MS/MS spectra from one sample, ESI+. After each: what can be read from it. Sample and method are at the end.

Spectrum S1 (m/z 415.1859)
86.0604   10 (C4H8NO+)
144.0807   11 (C10H10N+)
153.0543   12 (C8H9O3+)
165.0547   6
180.1016   12 (C10H14NO2+)
185.1074   11 (C12H13N2+)
188.0711   9 (C11H10NO2+)
190.0855   15 (C11H12NO2+)
206.0806   6
208.0964   127 (C11H14NO3+)
222.1119   198 (C12H16NO3+)
223.1200   14
231.1119   7
240.1225   188 (C12H18NO4+)
243.1125   16 (C14H15N2O2+)
285.1218   9
307.1172   9 (C16H19O6+)
313.1533   13 (C18H21N2O3+)
323.1303   7
324.1581   10 (C20H22NO3+ (loss of C2H5NO3))
365.1513   5
383.1583   78
383.1969   7
397.1738   16
398.1820   8
406.1749   10
406.6659   7
415.1835   999 (C22H27N2O6+ precursor)
Annotation?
Composition C22H27N2O6+; not identified further. Eluted at 4.8 min.

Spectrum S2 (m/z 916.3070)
165.0545   999 (C9H9O3+)
167.0702   109 (C9H11O3+)
189.0544   517 (C11H9O3+)
209.0803   121 (C11H13O4+)
304.1171   206 (C16H18NO5+)
322.1273   268 (C16H20NO6+)
347.0739   108
376.1032   304 (C18H18NO8+)
378.1169   109 (C18H20NO8+)
392.1337   420 (C19H22NO8+)
394.1130   237 (C18H20NO9+)
410.1446   714 (C19H24NO9+)
484.1813   429 (C22H30NO11+)
490.1258   131 (C27H22O9+•)
490.1796   98 (C35H24NO2+)
528.1541   148 (C19H30NO16+)
542.1644   177 (C27H28NO11+)
556.1730   256
560.1740   402 (C27H30NO12+)
572.1963   792 (C25H34NO14+)
574.1906   814 (C28H32NO12+)
592.1997   654 (C25H36O16+•)
652.1883   441
684.2106   140
722.2251   219 (C30H42O20+•)
736.2419   244 (C34H42NO17+)
754.2529   843 (C34H44NO18+)
916.3075   469 (C40H54NO23+ precursor)
Identity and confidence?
Likely formula C40H53NO23 ([M+H]+, ion C40H54NO23+). Class: Prenol lipids. Eluted at 4.5 min.

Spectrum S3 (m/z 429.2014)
178.0856   14
189.0778   5
210.1119   13
218.0807   18 (C12H12NO3+)
220.0964   125 (C12H14NO3+)
261.1228   34 (C14H17N2O3+)
273.1236   11
299.1384   16 (C17H19N2O3+)
327.1699   9
353.1486   20 (C20H21N2O4+ (loss of C3H8O2))
369.1808   16 (C21H25N2O4+ (loss of C2H4O2))
385.1735   6
397.1749   372 (C22H25N2O5+ (loss of CH4O))
429.2011   999 (C23H29N2O6+ precursor)
Annotation?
Composition C23H29N2O6+; not identified further. Class: Indoles and derivatives. Eluted at 4.7 min.

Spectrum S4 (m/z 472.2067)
100.0759   54 (C5H10NO+)
144.0804   77 (C10H10N+)
170.0961   153 (C12H12N+)
175.0863   14
185.1069   33
197.1077   15
199.1237   22
212.0913   14
226.0708   36
237.1027   19
239.1175   44 (C15H15N2O+)
254.0652   273 (C11H12NO6+)
258.0959   51 (C11H16NO6+)
283.1445   20
286.0915   106 (C12H16NO7+)
323.1379   65 (C19H19N2O3+)
341.1508   22
378.1806   26
395.1609   18
410.2065   63 (C23H28N3O4+ (loss of CH2O3))
411.1539   160 (C22H23N2O6+ (loss of C2H7NO))
422.1723   22
423.1541   385 (C23H23N2O6+ (loss of CH7NO))
440.1791   116
443.1803   65 (C23H27N2O7+ (loss of CH3N))
454.1964   999 (C24H28N3O6+ (loss of H2O))
455.1804   612 (C24H27N2O7+ (loss of NH3))
472.2069   639 (C24H30N3O7+ precursor)
What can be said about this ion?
Likely formula C24H29N3O7 ([M+H]+, ion C24H30N3O7+). Eluted at 4.8 min.

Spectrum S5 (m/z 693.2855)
85.0286   10
160.0755   29
186.0911   20
283.1053   17
297.1227   54 (C17H17N2O3+)
337.1540   56 (C20H21N2O3+)
339.1698   16
351.1684   12
352.1518   12
369.1801   999 (C21H25N2O4+)
411.1899   12
427.1480   13
445.1600   14
459.1753   30
499.2068   77 (C26H31N2O8+)
531.2328   104 (C27H35N2O9+)
621.2267   22
675.2755   13
693.2850   280 (C33H45N2O14+ precursor)
Annotation?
Likely formula C33H44N2O14 ([M+H]+, ion C33H45N2O14+). Class: Organooxygen compounds. Eluted at 4.4 min.

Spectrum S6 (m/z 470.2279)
87.0443   87 (C4H7O2+)
144.0804   117 (C10H10N+)
166.0497   69 (C8H8NO3+)
170.0961   426 (C12H12N+)
175.0863   100 (C10H11N2O+)
185.1076   51 (C12H13N2+)
199.0870   59 (C12H11N2O+)
224.0919   66 (C11H14NO4+)
226.1070   65 (C11H16NO4+)
252.0593   42
252.0862   887 (C12H14NO5+)
254.1023   67 (C12H16NO5+)
256.1176   165 (C12H18NO5+)
283.1430   216 (C17H19N2O2+)
284.1121   674 (C13H18NO6+)
286.0745   47
323.1387   278 (C19H19N2O3+)
393.1792   58
409.1749   484 (C23H25N2O5+ (loss of C2H7NO))
420.1904   94 (C24H26N3O4+ (loss of CH6O2))
421.1751   999 (C24H25N2O5+ (loss of CH7NO))
429.2015   378 (C23H29N2O6+ (loss of C2H3N))
438.2016   512 (C24H28N3O5+ (loss of CH4O))
441.2054   102
452.2169   893 (C25H30N3O5+ (loss of H2O))
453.2011   953 (C25H29N2O6+ (loss of NH3))
456.2143   40
470.2293   866 (C25H32N3O6+ precursor)
Which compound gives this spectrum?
Composition C25H32N3O6+; not identified further. Eluted at 4.7 min.

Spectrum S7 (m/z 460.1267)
85.0290   11
124.0392   200 (C6H6NO2+)
149.0595   37
182.0269   32
210.0576   10
228.0320   476 (C9H10NO4S+)
230.0477   13
234.0572   20
252.0683   366 (C12H14NO3S+)
280.0633   56 (C13H14NO4S+)
298.0737   999 (C13H16NO5S+)
Identity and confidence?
Composition C19H26NO10S+; not identified further. Class: Carboxylic acids and derivatives. Eluted at 4.6 min.

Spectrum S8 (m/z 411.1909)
146.0598   6 (C9H8NO+)
160.0755   15 (C10H10NO+)
166.0861   48 (C9H12NO2+)
172.0754   122 (C11H10NO+)
173.0832   31 (C11H11NO+•)
174.0912   13 (C11H12NO+)
180.1017   9 (C10H14NO2+)
184.0757   12 (C12H10NO+)
186.0912   71 (C12H12NO+)
192.1017   10 (C11H14NO2+)
199.0861   8 (C12H11N2O+)
204.1018   16 (C12H14NO2+)
238.1243   53
240.1387   21 (C16H18NO+)
249.0754   17 (C13H13O5+)
274.1226   7 (C19H16NO+)
277.1339   6 (C18H17N2O+)
291.1486   29 (C19H19N2O+)
307.1435   8 (C19H19N2O2+)
319.1438   41 (C20H19N2O2+ (loss of C3H8O3))
322.1424   7 (C20H20NO3+ (loss of C3H7NO2))
337.1546   10 (C20H21N2O3+ (loss of C3H6O2))
339.1697   22 (C20H23N2O3+ (loss of C3H4O2))
351.1349   6
351.1696   137 (C21H23N2O3+ (loss of C2H4O2))
369.1812   11 (C21H25N2O4+ (loss of C2H2O))
370.1835   79
411.1909   999 (C23H27N2O5+ precursor)
What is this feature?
Likely formula C23H26N2O5 ([M+H]+, ion C23H27N2O5+). Eluted at 4.5 min.

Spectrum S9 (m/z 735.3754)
57.9972   12
63.0013   12
94.9226   13
122.0964   126 (C8H12N+)
143.1191   13
244.0963   22 (C14H14NO3+)
353.1848   22 (C21H25N2O3+)
369.1786   108 (C18H27NO7+•)
551.5858   15
628.2983   110
735.3740   999 (C43H51N4O7+ precursor)
Best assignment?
Composition C43H51N4O7+; not identified further. Eluted at 4.3 min.

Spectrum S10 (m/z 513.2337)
127.0865   18
130.0497   76 (C5H8NO3+)
141.1019   28
144.0808   63 (C10H10N+)
170.0961   289 (C12H12N+)
171.0915   30
185.1069   25
199.0866   32
239.1185   34
267.0963   51 (C12H15N2O5+)
279.0967   23
295.0919   144 (C13H15N2O6+)
321.1204   28
323.1384   99 (C19H19N2O3+)
327.1172   61
419.2051   20
420.1938   18
437.2189   37
451.2344   35
452.1806   79 (C24H26N3O6+ (loss of C2H7NO))
463.1964   33
464.1803   232 (C25H26N3O6+ (loss of CH7NO))
478.1953   39
481.2072   963 (C25H29N4O6+ (loss of CH4O))
484.2077   20
495.2229   999 (C26H31N4O6+ (loss of H2O))
496.2064   196 (C26H30N3O7+ (loss of NH3))
513.2344   208 (C26H33N4O7+ precursor)
Which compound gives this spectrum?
Likely formula C26H32N4O7 ([M+H]+, ion C26H33N4O7+). Eluted at 4.7 min.

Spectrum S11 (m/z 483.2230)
144.0806   234 (C10H10N+)
158.0960   62 (C11H12N+)
165.0540   39 (C9H9O3+)
170.0961   117 (C12H12N+)
187.1233   20
215.1171   72 (C13H15N2O+)
223.1229   56 (C15H15N2+)
237.0865   216 (C11H13N2O4+)
249.1382   610 (C17H17N2+)
265.0814   252 (C12H13N2O5+)
269.1122   108 (C12H17N2O5+)
279.0982   22
281.1133   33 (C13H17N2O5+)
297.1075   332 (C13H17N2O6+)
303.1477   20
308.1231   20
333.1588   142 (C21H21N2O2+)
335.1752   43 (C21H23N2O2+)
389.1973   22
421.2232   67 (C24H29N4O3+ (loss of CH2O3))
422.1684   57
433.1877   61 (C24H25N4O4+ (loss of CH6O2))
434.1717   71 (C24H24N3O5+ (loss of CH7NO))
448.1841   23
451.1957   137 (C24H27N4O5+ (loss of CH4O))
465.2127   568 (C25H29N4O5+ (loss of H2O))
466.1963   108 (C25H28N3O6+ (loss of NH3))
483.2231   999 (C25H31N4O6+ precursor)
Which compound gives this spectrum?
Likely formula C25H30N4O6 ([M+H]+, ion C25H31N4O6+). Eluted at 4.5 min.

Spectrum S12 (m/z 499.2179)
98.0602   48 (C5H8NO+)
127.0865   167 (C6H11N2O+)
144.0806   315 (C10H10N+)
159.0764   89 (C6H11N2O3+)
169.0757   45 (C11H9N2+)
170.0964   96 (C12H12N+)
171.0913   67 (C11H11N2+)
199.0860   90 (C12H11N2O+)
237.1230   33
239.1177   216 (C15H15N2O+)
253.0812   196 (C11H13N2O5+)
264.0490   59 (C12H10NO6+)
281.0763   321 (C12H13N2O6+)
291.1125   33
307.0920   35
313.1017   31
323.1384   376 (C19H19N2O3+)
324.1176   33
378.1792   58
394.2122   31
405.1906   47
420.1903   53 (C24H26N3O4+ (loss of CH5NO3))
437.2177   212 (C24H29N4O4+ (loss of CH2O3))
450.1636   46
467.1915   944 (C24H27N4O6+ (loss of CH4O))
481.2069   308 (C25H29N4O6+ (loss of H2O))
482.1927   58 (C25H28N3O7+ (loss of NH3))
499.2178   999 (C25H31N4O7+ precursor)
Annotation?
Likely formula C25H30N4O7 ([M+H]+, ion C25H31N4O7+). Eluted at 4.6 min.

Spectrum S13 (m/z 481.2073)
84.0812   12
98.0601   15
127.0864   57 (C6H11N2O+)
144.0804   54 (C10H10N+)
153.0542   12
164.0705   11
170.0961   397 (C12H12N+)
171.0911   22 (C11H11N2+)
185.1071   17 (C12H13N2+)
197.1069   17 (C13H13N2+)
199.0863   25 (C12H11N2O+)
199.1224   13
237.1009   13
239.1188   40
253.0813   61 (C11H13N2O5+)
267.0969   23 (C12H15N2O5+)
297.1078   24 (C13H17N2O6+)
321.1224   38 (C19H17N2O3+)
323.1383   105 (C19H19N2O3+)
325.1559   11
378.1819   11
394.2161   20
405.1908   24 (C23H25N4O3+ (loss of C2H4O3))
420.1918   25 (C24H26N3O4+ (loss of CH3NO2))
437.2176   72 (C24H29N4O4+ (loss of CO2))
449.1819   14
464.1805   100 (C25H26N3O6+ (loss of NH3))
481.2072   999 (C25H29N4O6+ precursor)
What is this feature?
Likely formula C25H28N4O6 ([M+H]+, ion C25H29N4O6+). Eluted at 4.7 min.

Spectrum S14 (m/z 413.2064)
85.0652   48 (C5H9O+)
234.0908   16 (C16H12NO+)
236.1066   9 (C16H14NO+)
251.1172   10 (C16H15N2O+)
278.1165   5
292.1327   5
303.1483   7 (C20H19N2O+)
353.1851   7 (C21H25N2O3+ (loss of C2H4O2))
363.1696   10 (C22H23N2O3+ (loss of CH6O2))
365.1855   17 (C22H25N2O3+ (loss of CH4O2))
381.1800   168 (C22H25N2O4+ (loss of CH4O))
395.1956   148 (C23H27N2O4+ (loss of H2O))
413.2061   999 (C23H29N2O5+ precursor)
What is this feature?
Likely formula C23H28N2O5 ([M+H]+, ion C23H29N2O5+). Eluted at 4.4 min.

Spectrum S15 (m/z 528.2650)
67.0548   14
81.0703   80 (C6H9+)
85.0288   54 (C4H5O2+)
93.0702   16
95.0858   32
97.1013   14
111.0804   10
123.1168   322 (C9H15+)
127.0389   24
141.1272   31
145.0493   53 (C6H9O4+)
151.1116   142 (C10H15O+)
163.0600   16
169.1220   999 (C10H17O2+)
187.1326   909 (C10H19O3+)
366.1524   17
Identity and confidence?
Likely formula C22H38O13 ([M+NH4]+, ion C22H42NO13+). Eluted at 4.0 min.

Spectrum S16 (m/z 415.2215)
206.0808   16 (C11H12NO3+)
247.1075   5
383.1575   69
383.1964   139 (C22H27N2O4+ (loss of CH4O))
415.2220   999 (C23H31N2O5+ precursor)
Annotation?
Likely formula C23H30N2O5 ([M+H]+, ion C23H31N2O5+). Eluted at 4.3 min.

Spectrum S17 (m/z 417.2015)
70.0657   12
98.0603   14
124.0757   243 (C7H10NO+)
150.0547   16
174.0911   55 (C11H12NO+)
178.0862   20
188.0701   19
190.0859   165 (C11H12NO2+)
192.1017   12
210.1124   23
220.0968   11
222.1120   16
224.1276   32
231.1125   30
243.1125   13
252.1225   183 (C13H18NO4+)
262.1071   53 (C14H16NO4+)
269.1274   15
280.1174   32
294.1330   147 (C15H20NO5+)
323.1395   19
339.1700   24
357.1780   11
367.1646   343 (C21H23N2O4+ (loss of CH6O2))
381.1830   29
385.2098   25
399.1909   999 (C22H27N2O5+ (loss of H2O))
417.2024   386 (C22H29N2O6+ precursor)
Annotation?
Likely formula C22H28N2O6 ([M+H]+, ion C22H29N2O6+). Eluted at 4.1 min.

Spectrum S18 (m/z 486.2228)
100.0759   67 (C5H10NO+)
144.0645   12
144.0806   36
170.0959   171 (C12H12N+)
171.0908   22
199.1223   36
212.0910   20
229.1330   32
237.1210   12
239.1171   46 (C15H15N2O+)
240.0863   16
258.0952   10
300.1070   12
323.1384   90 (C19H19N2O3+)
325.1534   12
341.1487   11
378.1790   20
410.2066   76 (C23H28N3O4+ (loss of C2H4O3))
422.1701   16
437.1685   11
454.1962   999 (C24H28N3O6+ (loss of CH4O))
468.2124   23
469.1967   13
486.2227   162 (C25H32N3O7+ precursor)
Annotation?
Likely formula C25H31N3O7 ([M+H]+, ion C25H32N3O7+). Eluted at 4.8 min.

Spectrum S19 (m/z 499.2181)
114.0080   13
144.0806   37 (C10H10N+)
170.0962   39 (C12H12N+)
215.1178   31 (C13H15N2O+)
239.1166   12
253.0815   105 (C11H13N2O5+)
253.8095   9
281.0773   63 (C12H13N2O6+)
283.0919   15
290.1161   10
319.1519   11
321.1229   12
323.1361   12
341.1481   22 (C19H21N2O4+)
350.0704   12
418.6873   15
422.1671   15
437.2201   11
438.1632   48
439.1818   12
449.1804   31 (C24H25N4O5+ (loss of CH6O2))
450.1649   72 (C24H24N3O6+ (loss of CH7NO))
464.1801   73 (C25H26N3O6+ (loss of H2O + NH3))
467.1884   27
470.1950   14
481.2072   470 (C25H29N4O6+ (loss of H2O))
482.1909   167 (C25H28N3O7+ (loss of NH3))
499.2173   999 (C25H31N4O7+ precursor)
Identity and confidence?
Likely formula C25H30N4O7 ([M+H]+, ion C25H31N4O7+). Eluted at 4.0 min.

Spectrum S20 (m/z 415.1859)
174.0548   9
178.0862   14
204.0655   15 (C11H10NO3+)
206.0809   105 (C11H12NO3+)
210.1117   13
247.1073   31 (C13H15N2O3+)
259.1072   11
265.1334   7
285.1239   18 (C16H17N2O3+)
287.1367   5
313.1546   8
337.1534   5
339.1335   24 (C19H19N2O4+ (loss of C3H8O2))
355.1647   20 (C20H23N2O4+ (loss of C2H4O2))
371.1585   7
383.1590   363 (C21H23N2O5+ (loss of CH4O))
383.1979   102
397.1765   9
415.1851   999 (C22H27N2O6+ precursor)
What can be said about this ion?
Likely formula C22H26N2O6 ([M+H]+, ion C22H27N2O6+). Eluted at 4.3 min.

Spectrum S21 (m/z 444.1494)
85.0285   12
116.0347   10
145.0493   11
149.0594   29
166.0501   20
184.0603   15
194.0443   47 (C9H8NO4+)
196.0603   14
212.0549   636 (C9H10NO5+)
214.0714   24
236.0912   144 (C12H14NO4+)
246.0753   18
264.0867   86 (C13H14NO5+)
282.0967   999 (C13H16NO6+)
386.0079   11
400.1939   16
426.2048   59
Best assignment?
Best ion formula, uncertain: C19H26NO11+. Eluted at 4.1 min.

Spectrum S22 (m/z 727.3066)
98.0970   46 (C6H12N+)
103.9719   25
122.0970   69
144.0803   26
179.0701   50 (C10H11O3+)
194.0601   43
226.0854   127 (C14H12NO2+)
228.2215   28
263.1543   57
280.1340   43 (C15H19FNO3+)
291.1483   147 (C19H19N2O+)
294.1504   41
308.1272   28
319.1432   57 (C20H19N2O2+)
323.1747   999 (C20H23N2O2+)
341.8835   28
351.1705   123
383.1972   54
399.1926   50
568.5797   36
585.0224   30
597.7346   33
727.3063   752 (C23H50F3N4O18+ precursor)
Which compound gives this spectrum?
Level 4: C23H50F3N4O18+. Eluted at 4.1 min.

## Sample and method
Species: Phyla scaberrima
Mass spectrometer: Orbitrap Fusion
This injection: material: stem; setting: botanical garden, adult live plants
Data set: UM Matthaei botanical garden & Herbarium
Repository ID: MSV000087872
